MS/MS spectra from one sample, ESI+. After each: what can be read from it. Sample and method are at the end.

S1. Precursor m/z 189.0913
m/z 84.9597; 15 | 102.0549; 20 | 105.0700; 20 | 107.0491; 22 | 128.0620; 57 | 132.9286; 15 | 133.0649; 258 "C9H9O+ (C3H4O lost)" | 133.1012; 28 | 143.0856; 306 "C11H11+ (CH2O2 lost)" | 161.0962; 999 "C11H13O+ (CO lost)" | 171.0808; 21 | 178.9342; 17 | 189.0912; 87 "C12H13O2+ precursor"
The ion is C12H13O2+. Eluted at 178 s.

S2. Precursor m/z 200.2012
m/z 57.0705; 56 "C4H9+" | 88.0757; 139 "C4H10NO+" | 102.0916; 91 "C5H12NO+ (C7H14 lost)" | 117.9595; 53 | 128.9507; 101 | 200.2009; 999 "C12H26NO+ precursor"
Likely formula C12H25NO ([M+H]+, ion C12H26NO+). Eluted at 294 s.
Possible structures for C12H25NO [M+H]+ (probability): Dodecanamide, CCCCCCCCCCCC(N)=O 39% | not listed 61%

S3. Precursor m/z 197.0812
m/z 84.9598; 85 | 118.1090; 41 | 129.1303; 46 | 136.0518; 92 "C8H8O2+•" | 137.0600; 87 "C8H9O2+ (C2H4O2 lost)" | 151.0756; 394 "C9H11O2+ (CH2O2 lost)" | 154.0627; 429 "C8H10O3+•" | 169.0861; 307 "C9H13O3+ (CO lost)" | 182.0570; 253 "C9H10O4+•" | 197.0807; 999 "C10H13O4+ precursor"
Likely formula C10H12O4 ([M+H]+, ion C10H13O4+). Eluted at 153 s.
Possible structures for C10H12O4 [M+H]+ (probability): 2,6-dimethoxy-3,5-dimethylcyclohexa-2,5-diene-1,4-dione, COC1=C(C)C(=O)C(C)=C(OC)C1=O 7% | Aurantiogliocladin, COC1=C(OC)C(=O)C(C)=C(C)C1=O 5% | 4,5-dimethoxy-3,6-dimethylcyclohexa-3,5-diene-1,2-dione, COC1=C(C)C(=O)C(=O)C(C)=C1OC 4% | not listed 84%

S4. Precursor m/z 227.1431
m/z 50.0629; 22 | 95.0856; 25 "C7H11+" | 105.0700; 28 "C8H9+" | 107.0860; 30 "C8H11+" | 116.0924; 21 | 119.0857; 60 "C9H11+" | 129.0706; 33 "C10H9+ (C6H10O lost)" | 131.0861; 38 "C10H11+ (C6H8O lost)" | 143.0760; 30 | 143.0858; 105 "C11H11+ (C5H8O lost)" | 145.1012; 72 "C11H13+ (C5H6O lost)" | 155.0859; 73 "C12H11+ (C4H8O lost)" | 157.1012; 175 "C12H13+ (C4H6O lost)" | 167.0856; 32 "C13H11+ (C3H8O lost)" | 169.1018; 59 "C13H13+ (C3H6O lost)" | 170.1097; 50 "C13H14+•" | 171.1169; 132 "C13H15+ (C3H4O lost)" | 179.0853; 32 "C14H11+ (C2H8O lost)" | 181.1025; 52 | 183.1166; 258 "C14H15+ (C2H4O lost)" | 185.0964; 121 "C13H13O+ (C3H6 lost)" | 185.1328; 141 "C14H17+ (C2H2O lost)" | 194.1094; 69 "C15H14+•" | 199.1479; 136 "C15H19+ (CO lost)" | 209.1326; 323 "C16H17+ (H2O lost)" | 215.1250; 24 | 227.1435; 999 "C16H19O+ precursor"
The ion is C16H19O+. Eluted at 184 s.

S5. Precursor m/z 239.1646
m/z 53.0172; 19 | 54.9217; 24 | 57.0703; 41 "C4H9+" | 84.9600; 64 | 95.0855; 27 | 109.1010; 66 "C8H13+" | 123.0807; 31 | 137.0963; 63 "C9H13O+" | 161.1327; 54 "C12H17+ (C2H6O3 lost)" | 179.1431; 999 "C12H19O+ (C2H4O2 lost)" | 193.1595; 103 "C13H21O+ (CH2O2 lost)" | 221.1534; 39 | 226.2819; 28 | 239.1642; 292 "C14H23O3+ precursor"
The ion is C14H23O3+. Eluted at 316 s.

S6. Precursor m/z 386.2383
m/z 59.0496; 52 "C3H7O+" | 87.0442; 280 "C4H7O2+" | 89.0598; 656 "C4H9O2+" | 90.0630; 17 | 103.0390; 999 "C4H7O3+" | 103.0751; 28 | 107.0701; 29 | 119.0705; 46 "C5H11O3+" | 121.0859; 43 "C5H13O3+" | 131.0701; 119 "C6H11O3+" | 133.0860; 577 "C6H13O3+" | 147.0652; 131 "C6H11O4+" | 163.0966; 30 | 175.0966; 57 "C8H15O4+" | 177.1124; 127 "C8H17O4+" | 191.0916; 75 "C8H15O5+" | 207.1237; 79 "C9H19O5+" | 209.1384; 35 | 219.1211; 22 | 221.1385; 43 "C10H21O5+" | 224.9527; 17 | 235.1182; 81 | 295.1744; 50 "C13H27O7+ (C3H9NO2 lost)" | 297.1526; 19 | 313.1884; 27 | 323.1696; 44 "C14H27O8+ (C2H9NO lost)" | 341.1809; 459 "C14H29O9+ (C2H7N lost)" | 386.2369; 84 "C16H36NO9+ precursor"
Likely formula C16H32O9 ([M+NH4]+, ion C16H36NO9+). Eluted at 110 s.
Possible structures for C16H32O9 [M+NH4]+ (probability): CCOC(=O)COCCOCCOCCOCCOCCOCCO 14% | not listed 86%

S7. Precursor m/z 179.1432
m/z 87.8843; 43 | 91.0540; 79 "C7H7+ (C5H12O lost)" | 95.0492; 999 "C6H7O+ (C6H12 lost)" | 116.0030; 45 | 121.0650; 104 "C8H9O+ (C4H10 lost)" | 135.0809; 83 "C9H11O+ (C3H8 lost)" | 137.0961; 848 "C9H13O+ (C3H6 lost)" | 146.9619; 46 | 147.0919; 108 | 155.9747; 100 | 179.1436; 155 "C12H19O+ precursor"
Likely formula C12H18O ([M+H]+, ion C12H19O+). Eluted at 170 s.
Possible structures for C12H18O [M+H]+ (probability): 2,5-Diisopropylphenol, CC(C)c1ccc(C(C)C)c(O)c1 16% | 1-propan-2-yl-4-propan-2-yloxybenzene, CC(C)Oc1ccc(C(C)C)cc1 8% | Propofol, CC(C)c1cccc(C(C)C)c1O 5% | 2,6-dipropylphenol, CCCc1cccc(CCC)c1O 4% | not listed 67%

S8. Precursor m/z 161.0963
m/z 91.0544; 37 | 103.0544; 13 | 105.0699; 164 "C8H9+ (C3H4O lost)" | 107.0492; 85 "C7H7O+ (C4H6 lost)" | 115.0544; 11 | 119.0490; 13 | 121.0650; 41 "C8H9O+ (C3H4 lost)" | 127.0411; 13 | 128.0620; 36 | 131.0855; 14 | 132.0569; 18 | 133.0648; 999 "C9H9O+ (C2H4 lost)" | 133.1013; 64 "C10H13+ (CO lost)" | 143.0857; 15 | 146.0726; 42 | 161.0962; 491 "C11H13O+ precursor"
The ion is C11H13O+. Eluted at 177 s.

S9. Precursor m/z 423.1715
m/z 82.0653; 122 "C5H8N+" | 124.1122; 999 "C8H14N+" | 146.0365; 11 | 206.0577; 19 | 224.0686; 17 | 252.0642; 16 | 297.1821; 28 | 333.1573; 14 | 375.1678; 64 "C17H28ClN2O5+ (CH4S lost)" | 387.1949; 96 "C18H31N2O5S+ (HCl lost)" | 423.1717; 483 "C18H32ClN2O5S+ precursor"
Likely formula C18H31ClN2O5S ([M+H]+, ion C18H32ClN2O5S+). Class: Carboxylic acids and derivatives. Eluted at 120 s.
Possible structures for C18H31ClN2O5S [M+H]+ (probability): CCCC1=CC(C(=O)NC(C(C)Cl)C2OC(SC)C(O)C(O)C2O)N(C)C1 30% | CC=C1CCNC(C(=O)NC(C(C)Cl)C2OC(SC)C(O)C(O)C2O)CC1 5% | CCCC1(C(=O)NC(C(C)Cl)C2OC(SC)C(O)C(O)C2O)CC=CCN1 5% | not listed 60%

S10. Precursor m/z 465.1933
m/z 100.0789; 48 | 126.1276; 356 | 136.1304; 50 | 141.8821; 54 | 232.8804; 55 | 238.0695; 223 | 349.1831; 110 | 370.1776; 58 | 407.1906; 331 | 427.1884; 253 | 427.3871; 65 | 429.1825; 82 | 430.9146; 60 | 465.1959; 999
No annotation. Eluted at 115 s.

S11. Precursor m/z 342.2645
m/z 60.0812; 108 "C3H10N+" | 85.0286; 999 "C4H5O2+" | 265.7340; 50 | 283.1906; 77 "C16H27O4+ (C3H9N lost)" | 286.0015; 65 | 342.2628; 414 "C19H36NO4+ precursor"
Lipid: CAR 12:1 (C19H35NO4, [M+H]+). Eluted at 221 s.

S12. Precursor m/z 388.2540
m/z 73.0650; 14 | 87.0442; 40 | 89.0598; 999 "C4H9O2+" | 131.0703; 12 | 133.0860; 576 "C6H13O3+" | 177.1122; 159 "C8H17O4+" | 221.1392; 20 | 283.1752; 16 | 327.2010; 19 | 371.2280; 157 "C16H35O9+ (NH3 lost)"
Best structure, with high confidence: Octaethylene glycol, OCCOCCOCCOCCOCCOCCOCCOCCO (C16H34O9, [M+NH4]+). Class: Organooxygen compounds. Eluted at 112 s.
Possible structures for C16H34O9 [M+NH4]+ (probability): Octaethylene glycol, OCCOCCOCCOCCOCCOCCOCCOCCO 91% | not listed 9%

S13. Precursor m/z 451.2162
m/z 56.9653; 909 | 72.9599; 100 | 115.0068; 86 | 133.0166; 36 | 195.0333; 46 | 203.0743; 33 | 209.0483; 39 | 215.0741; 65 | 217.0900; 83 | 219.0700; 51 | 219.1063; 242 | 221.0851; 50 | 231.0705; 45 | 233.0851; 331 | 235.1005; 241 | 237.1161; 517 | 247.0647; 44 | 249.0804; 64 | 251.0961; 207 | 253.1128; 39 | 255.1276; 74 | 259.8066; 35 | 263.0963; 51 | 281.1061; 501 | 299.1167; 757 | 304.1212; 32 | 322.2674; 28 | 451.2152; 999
Not annotated. Eluted at 269 s.

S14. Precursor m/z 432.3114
m/z 76.0396; 563 "C2H6NO2+" | 81.0700; 144 "C6H9+" | 85.0649; 86 "C5H9O+" | 93.0698; 105 "C7H9+" | 95.0856; 116 "C7H11+" | 105.0700; 98 "C8H9+" | 107.0856; 150 "C8H11+" | 109.1011; 103 "C8H13+" | 119.0855; 82 "C9H11+" | 121.1013; 130 "C9H13+" | 133.1012; 139 "C10H13+" | 135.1167; 186 "C10H15+" | 147.1168; 162 "C11H15+" | 149.1328; 259 "C11H17+" | 158.0815; 336 "C7H12NO3+" | 159.1173; 115 "C12H15+" | 161.1326; 231 "C12H17+" | 163.1120; 92 "C11H15O+" | 175.1481; 215 "C13H19+" | 177.1277; 125 "C12H17O+" | 189.1637; 145 "C14H21+" | 201.1640; 245 "C15H21+" | 211.1478; 87 "C16H19+" | 215.1793; 176 "C16H23+" | 238.1446; 101 "C13H20NO3+" | 321.2574; 387 "C24H33+" | 339.2685; 430 "C24H35O+ (C2H7NO3 lost)" | 414.3007; 999 "C26H40NO3+ (H2O lost)"
The ion is C26H42NO4+. Class: Steroids and steroid derivatives. Possibly formed in the source. Eluted at 223 s.

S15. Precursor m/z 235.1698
m/z 53.9668; 26 | 56.0499; 48 | 57.0704; 181 "C4H9+" | 66.9394; 28 | 84.9599; 65 | 102.0548; 88 | 132.0656; 39 | 179.1067; 302 "C11H15O2+ (C4H8 lost)" | 193.9297; 45 | 235.1696; 999 "C15H23O2+ precursor"
Likely formula C15H22O2 ([M+H]+, ion C15H23O2+). Eluted at 322 s.
Possible structures for C15H22O2 [M+H]+ (probability): 3,5-Ditert-butyl-4-hydroxybenzaldehyde, CC(C)(C)c1cc(C=O)cc(C(C)(C)C)c1O 46% | 3,5-Di-tert-butylsalicylaldehyde, CC(C)(C)c1cc(C=O)c(O)c(C(C)(C)C)c1 7% | butan-2-yl 4-tert-butylbenzoate, CCC(C)OC(=O)c1ccc(C(C)(C)C)cc1 3% | not listed 44%

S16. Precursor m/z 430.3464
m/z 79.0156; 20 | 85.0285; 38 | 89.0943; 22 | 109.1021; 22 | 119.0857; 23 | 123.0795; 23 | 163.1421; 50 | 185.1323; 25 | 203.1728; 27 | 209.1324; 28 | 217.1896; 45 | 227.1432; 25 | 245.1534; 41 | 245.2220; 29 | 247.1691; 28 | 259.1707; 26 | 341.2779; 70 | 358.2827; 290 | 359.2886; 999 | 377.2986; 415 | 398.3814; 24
Unknown. Eluted at 218 s.

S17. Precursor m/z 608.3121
m/z 65.9928; 21 | 87.0442; 70 "C4H7O2+" | 89.0598; 999 "C4H9O2+" | 119.0632; 26 | 133.0860; 739 "C6H13O3+" | 155.9932; 32 | 177.1121; 183 "C8H17O4+" | 208.1298; 26 | 221.1394; 59 "C10H21O5+" | 387.8351; 29 | 415.2537; 200 "C18H39O10+" | 501.9320; 28
Likely formula C24H46O16 ([M+NH4]+, ion C24H50NO16+). Class: Organooxygen compounds. Eluted at 111 s.
Possible structures for C24H46O16 [M+NH4]+ (probability): O=C(O)C1OC(OCCOCCOCCOCCOCCOCCOCCOCCOCCO)C(O)C(O)C1O (in silico) 12% | not listed 88%

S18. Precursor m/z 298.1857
m/z 64.9099; 54 | 87.0443; 163 "C4H7O2+" | 89.0598; 452 "C4H9O2+" | 103.0391; 773 "C4H7O3+" | 103.0748; 69 "C5H11O2+" | 121.0861; 310 "C5H13O3+" | 131.0704; 266 "C6H11O3+" | 133.0861; 586 "C6H13O3+" | 147.0655; 97 "C6H11O4+" | 189.2449; 57 | 207.1227; 625 "C9H19O5+ (C3H9NO2 lost)" | 235.1176; 329 "C10H19O6+ (C2H9NO lost)" | 253.1282; 999 "C10H21O7+ (C2H7N lost)" | 298.1853; 73 "C12H28NO7+ precursor"
Likely formula C12H24O7 ([M+NH4]+, ion C12H28NO7+). Class: Carboxylic acids and derivatives. Eluted at 40 s.
Possible structures for C12H24O7 [M+NH4]+ (probability): CCOC(=O)COCCOCCOCCOCCO 48% | not listed 52%

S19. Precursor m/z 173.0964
m/z 52.0555; 10 | 55.0184; 171 "C3H3O+" | 67.0545; 15 | 69.0337; 35 | 90.9031; 53 | 91.0543; 125 "C7H7+ (C5H6O lost)" | 103.0543; 15 | 105.0700; 172 "C8H9+ (C4H4O lost)" | 115.0541; 57 "C9H7+ (C3H6O lost)" | 116.0621; 20 | 117.0699; 933 "C9H9+ (C3H4O lost)" | 122.0191; 33 | 128.0619; 22 | 129.0696; 59 "C10H9+ (C2H4O lost)" | 130.0779; 138 "C10H10+•" | 131.0854; 40 "C10H11+ (C2H2O lost)" | 131.9297; 48 | 143.0855; 63 "C11H11+ (CH2O lost)" | 145.0649; 116 "C10H9O+ (C2H4 lost)" | 145.1012; 494 "C11H13+ (CO lost)" | 149.9407; 122 | 150.0140; 45 | 153.0699; 42 | 154.0774; 31 | 155.0855; 313 "C12H11+ (H2O lost)" | 158.0727; 298 "C11H10O+•" | 173.0962; 999 "C12H13O+ precursor"
The ion is C12H13O+. Possibly formed in the source. Eluted at 147 s.

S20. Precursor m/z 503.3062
m/z 59.0496; 14 | 73.0650; 16 | 87.0442; 94 "C4H7O2+" | 89.0598; 999 "C4H9O2+" | 103.0391; 194 | 103.0755; 16 | 107.0704; 14 "C4H11O3+" | 131.0700; 30 "C6H11O3+" | 133.0860; 496 "C6H13O3+" | 147.0659; 18 | 175.0978; 13 | 177.1123; 102 "C8H17O4+" | 221.1389; 14 "C10H21O5+"
undecaethylene glycol, C22H46O12, [M+H]+, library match (level 2). SMILES OCCOCCOCCOCCOCCOCCOCCOCCOCCOCCOCCO. Class: Organic oxygen compounds > Organooxygen compounds. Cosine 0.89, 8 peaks. Eluted at 115 s.

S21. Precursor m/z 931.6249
m/z 76.0396; 152 "C2H6NO2+" | 107.0855; 32 | 135.1168; 25 | 157.1014; 25 | 158.0813; 108 "C7H12NO3+" | 159.1171; 54 "C12H15+" | 161.1326; 25 | 185.1332; 34 | 198.1126; 26 | 199.1479; 65 "C15H19+" | 209.1324; 149 "C16H17+" | 211.1483; 27 | 213.1642; 91 "C16H21+" | 223.1480; 29 | 225.1648; 36 | 227.1432; 124 "C16H19O+" | 227.1790; 55 "C17H23+" | 229.1593; 30 | 241.1591; 26 | 241.1951; 40 "C18H25+" | 255.1748; 31 | 295.2425; 27 | 319.2421; 251 "C24H31+" | 337.2529; 490 "C24H33O+" | 412.2849; 999 "C26H38NO3+" | 430.2953; 465 "C26H40NO4+" | 448.3065; 115 "C26H42NO5+" | 466.3176; 70 "C26H44NO6+"
The ion is C52H87N2O12+. Class: Steroids and steroid derivatives. Eluted at 185 s.
Possible structures for C26H43NO6 [2M+H]+ (probability): glycocholic acid, CC(CCC(=O)NCC(=O)O)C1CCC2C3C(O)CC4CC(O)CCC4(C)C3CC(O)C12C 30% | CC(CCC(=O)NCC(=O)O)C1CCC2C3(O)CCC4CC(O)CCC4(C)C3CC(O)C12C 8% | glycohyocholic acid, CC(CCC(=O)NCC(=O)O)C1CCC2C3C(O)C(O)C4CC(O)CCC4(C)C3CCC12C 5% | not listed 57%

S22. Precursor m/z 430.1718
m/z 85.0286; 29 | 126.1279; 380 | 127.1313; 302 | 128.1349; 25 | 141.0184; 122 "C6H5O4+" | 145.1015; 86 "C11H13+" | 159.0301; 25 | 163.0757; 50 "C10H11O2+" | 173.0961; 84 "C12H13O+" | 191.1067; 999 "C12H15O2+" | 219.1019; 224 "C13H15O3+" | 254.1394; 27 | 305.9191; 24 | 331.1184; 23 | 332.0036; 20 | 361.9095; 23 | 377.1233; 31 | 395.1337; 38
The ion is C19H28NO10+. Eluted at 125 s.

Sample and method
Organism or sample type: Homo sapiens
Acquired on: Q Exactive
Study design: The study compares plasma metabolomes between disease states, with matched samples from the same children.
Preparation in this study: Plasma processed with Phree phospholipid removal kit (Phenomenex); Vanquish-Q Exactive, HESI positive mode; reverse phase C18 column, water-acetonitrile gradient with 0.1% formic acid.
This injection: clinical group: Kawasaki disease, acute illness; method: C18 reverse phase, positive mode, Q Exactive; extract: methanol-water 4:1; material: blood plasma
Title: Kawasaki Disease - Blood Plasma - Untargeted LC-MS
